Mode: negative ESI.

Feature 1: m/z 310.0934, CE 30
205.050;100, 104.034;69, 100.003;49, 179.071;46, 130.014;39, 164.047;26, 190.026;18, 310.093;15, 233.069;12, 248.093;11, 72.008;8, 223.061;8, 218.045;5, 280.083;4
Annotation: The ion is C14H16NO7-. It comes off at 5.9 min.
Annotated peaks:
72.008 C2H2NO2-
100.003 C3H2NO3-
104.034 C3H6NO3-
130.014 C4H4NO4- (C10H12O3 lost)
164.047 C9H8O3-•
179.071 C10H11O3- (C4H5NO4 lost)
190.026 C10H6O4-•
205.050 C11H9O4- (C3H7NO3 lost)
218.045 C11H8NO4- (C3H8O3 lost)
223.061 C11H11O5- (C3H5NO2 lost)
310.093 C14H16NO7- (precursor)

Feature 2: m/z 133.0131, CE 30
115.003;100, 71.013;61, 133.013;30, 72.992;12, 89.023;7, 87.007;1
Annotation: C4H6O5, seen as [M-H]-. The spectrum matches Malic acid, O=C(O)CC(O)C(=O)O (MSI level 2). Compound class: Hydroxy acids and derivatives. It comes off at 5.5 min.
Annotated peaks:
71.013 C3H3O2- (CH2O3 lost)
72.992 C2HO3- (C2H4O2 lost)
87.007 C3H3O3- (CH2O2 lost)
89.023 C3H5O3- (CO2 lost)
115.003 C4H3O4- (H2O lost)
133.013 C4H5O5- (precursor)

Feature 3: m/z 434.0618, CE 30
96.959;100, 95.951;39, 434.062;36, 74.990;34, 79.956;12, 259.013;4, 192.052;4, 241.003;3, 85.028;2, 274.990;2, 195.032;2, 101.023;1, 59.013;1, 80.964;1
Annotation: The ion is C13H24NO9S3-. Class: Organooxygen compounds. It comes off at 5.5 min.
Annotated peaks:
74.990 C2H3OS-
96.959 HO4S-
192.052 C7H14NOS2-
259.013 C7H15O4S3- (C6H9NO5 lost)
434.062 C13H24NO9S3- (precursor)

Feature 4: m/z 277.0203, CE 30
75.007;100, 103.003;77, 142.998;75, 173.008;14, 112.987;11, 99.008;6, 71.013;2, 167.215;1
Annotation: Ion C9H9O10-, likely [M-H]- of C9H10O10; structure open. It comes off at 5.1 min.
Annotated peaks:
75.007 C2H3O3-
99.008 C4H3O3- (C5H6O7 lost)
103.003 C3H3O4- (C6H6O6 lost)
112.987 C4HO4- (C5H8O6 lost)
142.998 C5H3O5- (C4H6O5 lost)
173.008 C6H5O6- (C3H4O4 lost)

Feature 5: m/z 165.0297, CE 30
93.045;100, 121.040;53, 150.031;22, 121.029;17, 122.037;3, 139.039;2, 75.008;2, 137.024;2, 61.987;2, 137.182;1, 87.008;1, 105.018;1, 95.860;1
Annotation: Ion formula probably C7H5N2O3-. It comes off at 1.7 min.
Annotated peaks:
93.045 C5H5N2- (C2O3 lost)
121.040 C6H5N2O- (CO2 lost)
Possible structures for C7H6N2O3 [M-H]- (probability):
27% 2-oxo-3-pyrazin-2-ylpropanoic acid, O=C(O)C(=O)Cc1cnccn1
14% 4-(1H-imidazol-5-yl)-2-oxobut-3-enoic acid, O=C(O)C(=O)C=Cc1cnc[nH]1
59% none of these

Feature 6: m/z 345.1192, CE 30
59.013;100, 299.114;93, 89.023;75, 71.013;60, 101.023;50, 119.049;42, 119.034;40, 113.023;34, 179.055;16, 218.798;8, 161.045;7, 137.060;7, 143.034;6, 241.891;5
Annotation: The ion is C15H21O9-. Class: Organooxygen compounds. It comes off at 4.4 min.
Annotated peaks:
59.013 C2H3O2-
71.013 C3H3O2-
89.023 C3H5O3-
101.023 C4H5O3-
113.023 C5H5O3-
119.034 C4H7O4-
119.049 C8H7O-
137.060 C8H9O2-
143.034 C6H7O4-
161.045 C6H9O5- (C9H12O4 lost)
179.055 C6H11O6- (C9H10O3 lost)

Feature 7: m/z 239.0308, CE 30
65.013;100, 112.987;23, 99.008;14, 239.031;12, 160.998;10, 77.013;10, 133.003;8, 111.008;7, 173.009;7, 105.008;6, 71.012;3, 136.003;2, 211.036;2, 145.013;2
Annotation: Ion C9H7N2O6-, likely [M-H]- of C9H8N2O6; structure open. It comes off at 1.5 min.
Annotated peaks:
65.013 C3HN2- (C6H6O6 lost)
77.013 C4HN2- (C5H6O6 lost)
99.008 C4H3O3- (C5H4N2O3 lost)
111.008 C5H3O3- (C4H4N2O3 lost)
112.987 C4HO4- (C5H6N2O2 lost)
173.009 C6H5O6- (C3H2N2 lost)
239.031 C9H7N2O6- (precursor)

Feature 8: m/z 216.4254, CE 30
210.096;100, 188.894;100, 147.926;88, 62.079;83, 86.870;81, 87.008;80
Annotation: No confident match or formula. It comes off at 3.4 min.

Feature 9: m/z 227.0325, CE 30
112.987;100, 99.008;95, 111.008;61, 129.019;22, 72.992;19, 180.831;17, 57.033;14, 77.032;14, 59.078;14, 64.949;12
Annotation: Ion C7H12ClO6-, likely [M+Cl]- of C7H12O6; structure open. This ion alone may not settle the call. It comes off at 1.9 min.
Annotated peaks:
57.033 C3H5O- (C4H7ClO5 lost)
72.992 C2HO3- (C5H11ClO3 lost)
99.008 C4H3O3- (C3H9ClO3 lost)
111.008 C5H3O3- (C2H9ClO3 lost)
112.987 C4HO4- (C3H11ClO2 lost)
129.019 C5H5O4- (C2H7ClO2 lost)

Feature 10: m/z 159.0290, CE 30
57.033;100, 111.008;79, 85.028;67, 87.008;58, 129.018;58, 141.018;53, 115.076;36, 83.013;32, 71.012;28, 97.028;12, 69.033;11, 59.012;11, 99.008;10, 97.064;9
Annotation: Ion formula probably C6H7O5-. It comes off at 1.9 min.
Annotated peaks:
57.033 C3H5O- (C3H2O4 lost)
59.012 C2H3O2- (C4H4O3 lost)
69.033 C4H5O- (C2H2O4 lost)
71.012 C3H3O2- (C3H4O3 lost)
83.013 C4H3O2- (C2H4O3 lost)
85.028 C4H5O2- (C2H2O3 lost)
87.008 C3H3O3- (C3H4O2 lost)
97.028 C5H5O2- (CH2O3 lost)
99.008 C4H3O3- (C2H4O2 lost)
111.008 C5H3O3- (CH4O2 lost)
129.018 C5H5O4- (CH2O lost)
141.018 C6H5O4- (H2O lost)

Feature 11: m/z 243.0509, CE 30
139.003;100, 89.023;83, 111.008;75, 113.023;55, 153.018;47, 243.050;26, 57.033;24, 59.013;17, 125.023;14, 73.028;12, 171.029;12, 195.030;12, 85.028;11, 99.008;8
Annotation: Ion C10H11O7-, likely [M-H]- of C10H12O7; structure open. It comes off at 4.1 min.
Annotated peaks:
57.033 C3H5O- (C7H6O6 lost)
59.013 C2H3O2- (C8H8O5 lost)
73.028 C3H5O2- (C7H6O5 lost)
85.028 C4H5O2- (C6H6O5 lost)
89.023 C3H5O3- (C7H6O4 lost)
99.008 C4H3O3- (C6H8O4 lost)
111.008 C5H3O3- (C5H8O4 lost)
113.023 C5H5O3- (C5H6O4 lost)
125.023 C6H5O3- (C4H6O4 lost)
153.018 C7H5O4- (C3H6O3 lost)
171.029 C7H7O5- (C3H4O2 lost)
243.050 C10H11O7- (precursor)

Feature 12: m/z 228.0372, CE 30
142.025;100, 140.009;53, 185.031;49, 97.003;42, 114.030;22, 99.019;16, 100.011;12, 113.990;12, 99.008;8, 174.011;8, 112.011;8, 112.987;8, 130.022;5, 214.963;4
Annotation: Ion formula probably C6H6N5O5-. It comes off at 5.9 min.
Annotated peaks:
97.003 C3HN2O2- (C3H5N3O3 lost)
99.019 C3H3N2O2- (C3H3N3O3 lost)
114.030 C3H4N3O2- (C3H2N2O3 lost)
140.009 C4H2N3O3- (C2H4N2O2 lost)
142.025 C4H4N3O3- (C2H2N2O2 lost)
185.031 C5H5N4O4- (HNCO lost)

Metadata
Species: Arabidopsis thaliana
Acquired on: Thermo Q Exactive HF hybrid Orbitrap
Method: HILIC amide, negative mode
Material: plant tissue
Data set: Arabidopsis Nit1 knockout metabolomics
